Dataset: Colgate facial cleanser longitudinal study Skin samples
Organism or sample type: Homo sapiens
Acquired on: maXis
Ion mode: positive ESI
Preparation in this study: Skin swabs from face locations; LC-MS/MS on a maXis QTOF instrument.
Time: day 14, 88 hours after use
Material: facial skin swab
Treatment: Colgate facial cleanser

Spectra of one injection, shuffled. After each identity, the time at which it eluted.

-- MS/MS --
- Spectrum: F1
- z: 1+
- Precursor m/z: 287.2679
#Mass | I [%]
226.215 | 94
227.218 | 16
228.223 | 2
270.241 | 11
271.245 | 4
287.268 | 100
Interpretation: Likely formula C16H34N2O2 ([M+H]+, ion C16H35N2O2+). Confidence 0.99. RT = 4.7 min.
Possible structures for C16H34N2O2 [M+H]+ (probability): N-[2-(2-hydroxyethylamino)ethyl]dodecanamide, CCCCCCCCCCCC(=O)NCCNCCO, p=47% | N-(2-aminoethyl)-N-(2-hydroxyethyl)dodecanamide, CCCCCCCCCCCC(=O)N(CCN)CCO, p=5% | other, p=48%
Fragment ions: 287.268 C16H35N2O2+ (precursor) | 270.241 C16H32NO2+ loss of NH3 | 226.215 C14H28NO+ loss of C2H7NO

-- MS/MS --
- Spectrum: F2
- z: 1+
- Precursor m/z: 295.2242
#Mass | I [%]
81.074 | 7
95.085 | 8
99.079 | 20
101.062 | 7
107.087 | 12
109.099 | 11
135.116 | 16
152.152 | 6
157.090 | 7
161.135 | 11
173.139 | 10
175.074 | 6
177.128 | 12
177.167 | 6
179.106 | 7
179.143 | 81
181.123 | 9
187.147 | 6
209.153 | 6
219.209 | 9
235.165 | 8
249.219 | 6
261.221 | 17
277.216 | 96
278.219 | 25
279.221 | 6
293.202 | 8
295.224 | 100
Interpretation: C18H30O3, [M+H]+: FA 18:3;O or an isomer (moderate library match). Only the carbons, unsaturation and extra oxygens of the chain are known. Belongs to fatty acid. RT = 6.1 min.
Fragment ions: 295.224 C18H31O3+ (precursor) | 277.216 C18H29O2+ loss of H2O | 181.123 C11H17O2+ | 179.143 C12H19O+ | 177.128 C12H17O+ | 135.116 C10H15+ | 99.079 C6H11O+ | 95.085 C7H11+

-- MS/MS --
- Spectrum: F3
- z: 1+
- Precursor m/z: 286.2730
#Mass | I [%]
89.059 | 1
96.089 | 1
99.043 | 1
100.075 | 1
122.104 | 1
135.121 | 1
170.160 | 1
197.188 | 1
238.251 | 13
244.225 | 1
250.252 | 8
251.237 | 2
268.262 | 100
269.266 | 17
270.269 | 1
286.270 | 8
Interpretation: Ion formula C17H36NO2+; adduct and structure open. Confidence 1.00. RT = 5.4 min.
Fragment ions: 286.270 C17H36NO2+ (precursor) | 268.262 C17H34NO+ loss of H2O | 250.252 C17H32N+ loss of 2 H2O | 238.251 C16H32N+ loss of CH4O2

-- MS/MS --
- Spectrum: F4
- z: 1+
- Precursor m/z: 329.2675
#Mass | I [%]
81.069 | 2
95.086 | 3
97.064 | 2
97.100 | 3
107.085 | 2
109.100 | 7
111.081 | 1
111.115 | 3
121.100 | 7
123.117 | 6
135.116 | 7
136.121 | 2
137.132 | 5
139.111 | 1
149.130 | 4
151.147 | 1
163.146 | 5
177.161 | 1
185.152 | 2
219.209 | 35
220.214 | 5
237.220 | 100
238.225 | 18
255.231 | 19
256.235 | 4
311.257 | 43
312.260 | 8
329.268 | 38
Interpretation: Ion formula C19H37O4+; adduct and structure open. Confidence 1.00. RT = 6.8 min.
Fragment ions: 329.268 C19H37O4+ (precursor) | 311.257 C19H35O3+ loss of H2O | 255.231 C16H31O2+ loss of C3H6O2 | 237.220 C16H29O+ loss of C3H8O3 | 219.209 C16H27+ | 137.132 C10H17+ | 135.116 C10H15+ | 123.117 C9H15+ | 121.100 C9H13+ | 109.100 C8H13+

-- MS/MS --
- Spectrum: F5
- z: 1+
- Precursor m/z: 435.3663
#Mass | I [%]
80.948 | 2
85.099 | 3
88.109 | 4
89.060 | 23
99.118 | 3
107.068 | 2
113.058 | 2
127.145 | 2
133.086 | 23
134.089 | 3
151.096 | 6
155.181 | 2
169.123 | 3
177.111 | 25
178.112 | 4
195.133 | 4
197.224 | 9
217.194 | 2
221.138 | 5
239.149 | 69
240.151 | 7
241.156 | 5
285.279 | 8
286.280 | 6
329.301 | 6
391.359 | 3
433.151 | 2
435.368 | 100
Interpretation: Likely formula C24H50O6 ([M+H]+, ion C24H51O6+). Class: Organooxygen compounds. Confidence 0.95. RT = 7.4 min.
Possible structures for C24H50O6 [M+H]+ (probability): CCCCCCCCCCCCCCOCCOCCOCCOCCOCCO, p=47% | other, p=53%
Fragment ions: 435.368 C24H51O6+ (precursor) | 285.279 C18H37O2+ | 239.149 C10H23O6+ | 151.096 C6H15O4+ | 99.118 C7H15+

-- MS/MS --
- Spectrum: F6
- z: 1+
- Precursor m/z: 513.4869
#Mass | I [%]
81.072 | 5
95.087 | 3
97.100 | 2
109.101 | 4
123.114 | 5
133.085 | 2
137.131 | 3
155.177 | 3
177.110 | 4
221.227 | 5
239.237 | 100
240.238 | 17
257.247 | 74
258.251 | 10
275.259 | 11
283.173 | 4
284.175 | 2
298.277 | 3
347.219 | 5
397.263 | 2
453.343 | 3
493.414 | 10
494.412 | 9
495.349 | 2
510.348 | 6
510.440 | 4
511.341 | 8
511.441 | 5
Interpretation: Ion formula C32H65O4+; adduct and structure open. Confidence 0.99. RT = 7.7 min.
Fragment ions: 275.259 C16H35O3+ | 257.247 C16H33O2+ | 239.237 C16H31O+ | 221.227 C16H29+

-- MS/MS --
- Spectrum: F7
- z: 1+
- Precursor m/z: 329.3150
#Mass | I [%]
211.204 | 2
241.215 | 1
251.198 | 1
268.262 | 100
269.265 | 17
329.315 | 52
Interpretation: Likely formula C19H40N2O2 ([M+H]+, ion C19H41N2O2+). Confidence 0.91. RT = 5.4 min.
Possible structures for C19H40N2O2 [M+H]+ (probability): N,N-dimethyl-3-(tetradecanoylamino)propan-1-amine oxide, CCCCCCCCCCCCCC(=O)NCCC[N+](C)(C)[O-], p=46% | other, p=54%
Fragment ions: 329.315 C19H41N2O2+ (precursor) | 268.262 C17H34NO+ loss of C2H7NO

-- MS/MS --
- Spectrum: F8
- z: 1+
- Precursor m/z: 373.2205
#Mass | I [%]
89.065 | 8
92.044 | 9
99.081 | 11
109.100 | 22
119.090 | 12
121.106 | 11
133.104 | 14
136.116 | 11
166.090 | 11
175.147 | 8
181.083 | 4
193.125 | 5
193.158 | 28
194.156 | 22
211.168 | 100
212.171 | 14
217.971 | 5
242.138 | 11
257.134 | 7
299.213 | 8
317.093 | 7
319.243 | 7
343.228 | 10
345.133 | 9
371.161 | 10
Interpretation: Likely formula C19H32O7 ([M+H]+, ion C19H33O7+). Class: Fatty Acyls. Confidence 0.96. RT = 3.1 min.
Fragment ions: 211.168 C13H23O2+ | 193.158 C13H21O+ | 175.147 C13H19+ | 109.100 C8H13+ | 99.081 C6H11O+

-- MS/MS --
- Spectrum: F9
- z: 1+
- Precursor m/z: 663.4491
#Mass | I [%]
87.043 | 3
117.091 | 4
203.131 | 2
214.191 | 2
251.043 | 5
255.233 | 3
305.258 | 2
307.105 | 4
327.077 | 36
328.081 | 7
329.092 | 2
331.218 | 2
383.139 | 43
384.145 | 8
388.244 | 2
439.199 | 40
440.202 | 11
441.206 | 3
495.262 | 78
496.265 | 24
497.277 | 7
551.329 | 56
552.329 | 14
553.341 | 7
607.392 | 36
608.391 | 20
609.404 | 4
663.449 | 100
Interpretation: Ion formula C42H64O4P+; adduct and structure open. Class: Organic phosphoric acids and derivatives. Confidence 0.95. RT = 9.2 min.
Fragment ions: 663.449 C42H64O4P+ (precursor) | 609.404 C38H58O4P+ loss of C4H6 | 607.392 C38H56O4P+ loss of C4H8 | 553.341 C34H50O4P+ | 551.329 C34H48O4P+ | 497.277 C30H42O4P+ | 495.262 C30H40O4P+ | 383.139 C22H24O4P+ | 327.077 C18H16O4P+

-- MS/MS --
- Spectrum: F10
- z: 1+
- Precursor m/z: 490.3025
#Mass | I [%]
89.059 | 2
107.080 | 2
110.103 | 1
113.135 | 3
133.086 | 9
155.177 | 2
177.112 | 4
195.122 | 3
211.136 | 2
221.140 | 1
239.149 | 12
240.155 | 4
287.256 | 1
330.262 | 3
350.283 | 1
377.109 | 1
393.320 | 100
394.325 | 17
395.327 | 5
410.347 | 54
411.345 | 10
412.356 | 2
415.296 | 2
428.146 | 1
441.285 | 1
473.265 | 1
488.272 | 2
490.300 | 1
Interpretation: Likely formula C21H44O9S ([M+NH4]+, ion C21H48NO9S+). Class: Organic sulfuric acids and derivatives. Confidence 0.93. RT = 5.7 min.
Possible structures for C21H44O9S [M+NH4]+ (probability): CCCCCCCCCCCOCCOCCOCCOCCOCCOS(=O)(=O)O (in silico), p=17% | other, p=83%
Fragment ions: 490.300 C21H48NO9S+ (precursor) | 393.320 C21H45O6+ loss of H3NO3S | 239.149 C10H23O6+ | 133.086 C6H13O3+

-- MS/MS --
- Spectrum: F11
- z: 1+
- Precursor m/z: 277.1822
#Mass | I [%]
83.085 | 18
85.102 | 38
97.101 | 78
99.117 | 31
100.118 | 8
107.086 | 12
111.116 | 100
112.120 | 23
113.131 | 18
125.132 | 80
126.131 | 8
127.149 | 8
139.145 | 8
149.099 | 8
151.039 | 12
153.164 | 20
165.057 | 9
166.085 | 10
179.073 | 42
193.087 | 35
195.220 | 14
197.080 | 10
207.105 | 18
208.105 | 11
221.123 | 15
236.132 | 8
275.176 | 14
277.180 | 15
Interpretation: Ion formula C14H29O3S+; adduct and structure open. Confidence 0.91. RT = 4.7 min.
Fragment ions: 277.180 C14H29O3S+ (precursor) | 207.105 C9H19O3S+ loss of C5H10 | 179.073 C7H15O3S+ loss of C7H14 | 165.057 C6H13O3S+ | 153.164 C11H21+ | 149.099 C7H17OS+ | 125.132 C9H17+ | 113.131 C8H17+ | 111.116 C8H15+ | 107.086 C8H11+ | 99.117 C7H15+ | 97.101 C7H13+ | 85.102 C6H13+ | 83.085 C6H11+

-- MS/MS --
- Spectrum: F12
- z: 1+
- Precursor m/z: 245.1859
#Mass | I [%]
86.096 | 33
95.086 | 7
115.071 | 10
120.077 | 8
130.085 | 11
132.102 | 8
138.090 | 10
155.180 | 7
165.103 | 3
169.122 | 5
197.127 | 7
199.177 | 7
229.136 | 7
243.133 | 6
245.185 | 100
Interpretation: Likely formula C12H24N2O3 ([M+H]+, ion C12H25N2O3+). Class: Carboxylic acids and derivatives. Confidence 0.92. RT = 2.1 min.
Possible structures for C12H24N2O3 [M+H]+ (probability): Leucylleucine, CC(C)CC(N)C(=O)NC(CC(C)C)C(=O)O, p=21% | H-Leu-Ile-OH, CCC(C)C(NC(=O)C(N)CC(C)C)C(=O)O, p=8% | other, p=71%
Fragment ions: 245.185 C12H25N2O3+ (precursor) | 197.127 C10H17N2O2+ loss of C2H8O | 169.122 C10H17O2+ loss of C2H8N2O | 165.103 C9H13N2O+ loss of C3H12O2 | 155.180 C11H23+ loss of CH2N2O3 | 132.102 C6H14NO2+ | 130.085 C6H12NO2+ | 95.086 C7H11+ | 86.096 C5H12N+

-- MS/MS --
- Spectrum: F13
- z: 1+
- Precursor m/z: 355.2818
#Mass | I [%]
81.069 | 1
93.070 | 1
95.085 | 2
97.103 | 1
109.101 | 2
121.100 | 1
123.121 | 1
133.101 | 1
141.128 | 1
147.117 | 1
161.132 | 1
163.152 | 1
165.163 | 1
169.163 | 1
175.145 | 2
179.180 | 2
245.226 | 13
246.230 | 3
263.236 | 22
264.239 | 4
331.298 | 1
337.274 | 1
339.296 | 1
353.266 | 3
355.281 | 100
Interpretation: Level 3: C21H38O4 | [M+H]+ | MG 18:2 or isomer. Belongs to monoacylglycerol. RT = 7.1 min.
Fragment ions: 355.281 C21H39O4+ (precursor) | 337.274 C21H37O3+ loss of H2O | 263.236 C18H31O+ loss of C3H8O3 | 245.226 C18H29+ | 179.180 C13H23+ | 165.163 C12H21+ | 161.132 C12H17+ | 147.117 C11H15+ | 141.128 C9H17O+ | 133.101 C10H13+ | 121.100 C9H13+ | 109.101 C8H13+ | 95.085 C7H11+ | 93.070 C7H9+ | 81.069 C6H9+

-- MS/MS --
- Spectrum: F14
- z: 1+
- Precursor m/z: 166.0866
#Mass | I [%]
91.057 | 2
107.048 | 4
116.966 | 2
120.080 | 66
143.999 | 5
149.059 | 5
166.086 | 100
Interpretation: Phenylalanine, NC(Cc1ccccc1)C(=O)O; C9H11NO2, [M+H]+. No standard was run. Class: Carboxylic acids and derivatives. Confidence 0.90. RT = 0.8 min.
Possible structures for C9H11NO2 [M+H]+ (probability): Phenylalanine, NC(Cc1ccccc1)C(=O)O, p=90% | other, p=10%
Fragment ions: 166.086 C9H12NO2+ (precursor) | 149.059 C9H9O2+ loss of NH3 | 120.080 C8H10N+ phenylalanine immonium | 107.048 C7H7O+ loss of C2H5NO

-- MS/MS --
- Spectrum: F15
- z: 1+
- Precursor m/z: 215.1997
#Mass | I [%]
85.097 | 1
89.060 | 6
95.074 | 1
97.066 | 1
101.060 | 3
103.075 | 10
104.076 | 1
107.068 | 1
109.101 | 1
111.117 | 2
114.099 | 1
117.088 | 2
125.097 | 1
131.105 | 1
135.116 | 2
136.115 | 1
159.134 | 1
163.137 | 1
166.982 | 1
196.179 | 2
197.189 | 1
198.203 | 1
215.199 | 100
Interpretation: Likely formula C13H26O2 ([M+H]+, ion C13H27O2+). Confidence 0.94. RT = 6.7 min.
Possible structures for C13H26O2 [M+H]+ (probability): Ethyl undecanoate, CCCCCCCCCCC(=O)OCC, p=32% | Methyl laurate, CCCCCCCCCCCC(=O)OC, p=13% | other, p=55%
Fragment ions: 215.199 C13H27O2+ (precursor) | 197.189 C13H25O+ loss of H2O | 135.116 C10H15+ loss of C3H12O2 | 131.105 C7H15O2+ loss of C6H12 | 111.117 C8H15+ | 109.101 C8H13+ | 103.075 C5H11O2+ | 101.060 C5H9O2+ | 97.066 C6H9O+

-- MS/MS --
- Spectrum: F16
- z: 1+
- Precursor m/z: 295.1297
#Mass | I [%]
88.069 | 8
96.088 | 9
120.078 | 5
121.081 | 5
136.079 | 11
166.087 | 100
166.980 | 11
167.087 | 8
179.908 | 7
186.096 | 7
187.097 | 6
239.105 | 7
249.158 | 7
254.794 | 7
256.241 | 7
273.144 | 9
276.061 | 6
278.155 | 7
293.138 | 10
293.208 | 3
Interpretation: Likely formula C14H18N2O5 ([M+H]+, ion C14H19N2O5+). Class: Carboxylic acids and derivatives. Confidence 0.94. RT = 2.0 min.
Possible structures for C14H18N2O5 [M+H]+ (probability): Glutamylphenylalanine, NC(CCC(=O)NC(Cc1ccccc1)C(=O)O)C(=O)O, p=34% | other, p=66%
Fragment ions: 187.097 C9H15O4+ | 166.087 C9H12NO2+

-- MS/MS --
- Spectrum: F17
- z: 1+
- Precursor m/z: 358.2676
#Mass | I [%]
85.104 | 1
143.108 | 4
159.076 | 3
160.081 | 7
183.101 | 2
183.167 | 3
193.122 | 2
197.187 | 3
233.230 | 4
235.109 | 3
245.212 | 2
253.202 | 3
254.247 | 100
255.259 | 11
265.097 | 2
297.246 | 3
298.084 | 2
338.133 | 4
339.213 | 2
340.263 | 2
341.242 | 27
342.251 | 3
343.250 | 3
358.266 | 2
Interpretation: Likely formula C18H35N3O4 ([M+H]+, ion C18H36N3O4+). Class: Carboxylic acids and derivatives. Confidence 0.90. RT = 4.9 min.
Possible structures for C18H35N3O4 [M+H]+ (probability): Citrulline-C12:0, CCCCCCCCCCCC(=O)NC(CCCNC(N)=O)C(=O)O (in silico), p=12% | other, p=88%
Fragment ions: 358.266 C18H36N3O4+ (precursor) | 341.242 C18H33N2O4+ loss of NH3 | 254.247 C16H32NO+

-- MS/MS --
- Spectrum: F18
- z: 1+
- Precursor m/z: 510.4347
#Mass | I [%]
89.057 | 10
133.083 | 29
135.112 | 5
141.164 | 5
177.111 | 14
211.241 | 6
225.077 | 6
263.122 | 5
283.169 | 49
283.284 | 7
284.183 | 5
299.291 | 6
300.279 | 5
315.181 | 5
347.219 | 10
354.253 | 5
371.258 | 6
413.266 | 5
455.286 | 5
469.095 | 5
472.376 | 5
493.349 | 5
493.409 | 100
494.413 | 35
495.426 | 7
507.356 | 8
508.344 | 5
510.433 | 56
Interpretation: Ion formula C27H60NO7+; adduct and structure open. This ion alone may not settle the call. Confidence 0.94. RT = 7.7 min.
Fragment ions: 510.433 C27H60NO7+ (precursor) | 493.409 C27H57O7+ loss of NH3 | 211.241 C15H31+ | 141.164 C10H21+

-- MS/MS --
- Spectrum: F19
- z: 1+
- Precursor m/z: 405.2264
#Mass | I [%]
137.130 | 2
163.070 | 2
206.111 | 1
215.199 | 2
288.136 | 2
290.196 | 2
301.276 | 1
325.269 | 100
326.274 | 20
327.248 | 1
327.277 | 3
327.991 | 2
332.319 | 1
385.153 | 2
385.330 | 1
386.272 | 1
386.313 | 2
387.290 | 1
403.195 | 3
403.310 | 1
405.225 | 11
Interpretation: Likely formula C18H38O6S ([M+Na]+, ion C18H38NaO6S+). Class: Organic sulfuric acids and derivatives. Confidence 0.95. RT = 6.6 min.
Possible structures for C18H38O6S [M+Na]+ (probability): 2-(2-tetradecoxyethoxy)ethyl hydrogen sulfate, CCCCCCCCCCCCCCOCCOCCOS(=O)(=O)O, p=43% | other, p=57%
Fragment ions: 405.225 C18H38NaO6S+ (precursor) | 325.269 C18H38NaO3+ loss of SO3
